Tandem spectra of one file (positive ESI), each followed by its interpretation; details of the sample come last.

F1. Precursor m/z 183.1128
- 10-100%: 70.065 [C4H8N+]; 84.960; 116.071 [C5H10NO2+]; 120.080 [C8H10N+]; 122.096 [C8H12N+]; 123.092 [C7H11N2+]; 125.023; 137.071 [C7H9N2O+]; 153.103 [C8H13N2O+]; 165.066; 165.102 [C9H13N2O+]; 183.113 [C9H15N2O2+ precursor]
- 0-10%: 68.050 [C4H6N+]; 72.937; 81.070 [C6H9+]; 83.060 [C4H7N2+]; 95.049 [C6H7O+]; 97.028 [C5H5O2+]; 102.970; 109.076 [C6H9N2+]; 113.963; 123.044 [C7H7O2+]; 131.975; 136.076 [C8H10NO+]; 137.060 [C8H9O2+]; 137.107 [C8H13N2+]; 138.055 [C7H8NO2+]; 138.091 [C8H12NO+]; 147.055; 148.075 [C9H10NO+]; 155.975; 165.054; 166.086 [C9H12NO2+]; 166.123; 174.044; 177.956
Call: Ion formula C9H15N2O2+; adduct and structure open. (p = 0.99). Observed at 0.5 min.

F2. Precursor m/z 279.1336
- 10-100%: 70.065 [C4H8N+ pyrrolinium (proline/pyrrolidine immonium)]; 116.071 [C5H10NO2+ from *N1CCCC1C(=O)O]; 136.076 [C8H10NO+ tyrosine immonium]; 279.133 [C14H19N2O4+ precursor]
- 0-10%: 91.054 [C7H7+ benzyl/tropylium]; 114.055 [C5H8NO2+ from *N1CCCC1C(=O)O]; 117.074; 119.049 [C8H7O+]; 137.079; 147.044 [C9H7O2+]; 262.108 [C14H16NO4+]
Call: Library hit: tyrosyl-proline; C14H18N2O4; [M+H]+; NC(Cc1ccc(O)cc1)C(=O)N1CCCC1C(=O)O. (Organic acids and derivatives > Carboxylic acids and derivatives). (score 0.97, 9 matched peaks). Observed at 0.5 min.

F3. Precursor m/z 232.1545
- 10-100%: 60.081 [C3H10N+]; 84.960; 85.029 [C4H5O2+]; 86.097 [C5H12N+]; 173.081 [C8H13O4+]; 204.934; 232.156 [C11H22NO4+ precursor]
- 0-10%: 144.102; 158.929; 176.939
Call: acylcarnitine; CAR 4:0; C11H21NO4; [M+H]+. Branching and the place of the chain on the backbone are not determined. Observed at 0.6 min.

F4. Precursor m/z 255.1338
- 10-100%: 195.113 [C10H15N2O2+]; 237.124 [C12H17N2O3+]; 255.134 [C12H19N2O4+ precursor]
- 0-10%: 50.027; 96.045 [C5H6NO+]; 124.039 [C6H6NO2+]; 137.071 [C7H9N2O+]; 147.121; 164.812; 196.097 [C10H14NO3+]; 223.109 [C11H15N2O3+]; 232.929; 237.163
Call: Likely formula C12H18N2O4 ([M+H]+, ion C12H19N2O4+). (p = 0.78). Observed at 0.6 min.
Possible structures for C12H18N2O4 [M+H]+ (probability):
N-[3-(2,3-dihydroxypropylamino)-4-methoxyphenyl]acetamide, COc1ccc(NC(C)=O)cc1NCC(O)CO, p=0.08
O=C(O)CC1CCNCC1Cc1cc(CO)on1, p=0.04
CC(=O)Nc1cc(O)cc(N(CCO)CCO)c1 (in silico), p=0.03
other, p=0.85

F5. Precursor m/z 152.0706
- 10-100%: 107.086; 110.060 [C6H8NO+]; 152.071 [C8H10NO2+ precursor]
- 0-10%: 56.965; 65.039 [C5H5+]; 67.055 [C5H7+]; 70.942; 79.055 [C6H7+]; 81.070 [C6H9+]; 92.900; 93.070 [C7H9+]; 95.085; 96.044 [C5H6NO+]; 96.081 [C6H10N+]; 107.049 [C7H7O+]; 107.061; 109.076; 111.044 [C6H7O2+]; 123.044 [C7H7O2+]; 123.080; 124.076 [C7H10NO+]; 125.024; 125.060 [C7H9O2+]; 129.979; 133.927; 134.060 [C8H8NO+]; 134.097; 135.045 [C8H7O2+]; 135.055; 149.982
Call: Ion formula C8H10NO2+; adduct and structure open. (p = 0.99). Observed at 0.7 min.

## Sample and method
Organism: Homo sapiens
Acquired on: Q Exactive
Run details: time: 10:00 h; extract: 80% methanol; material: saliva
Data set: SEED - Saliva Dataset
MassIVE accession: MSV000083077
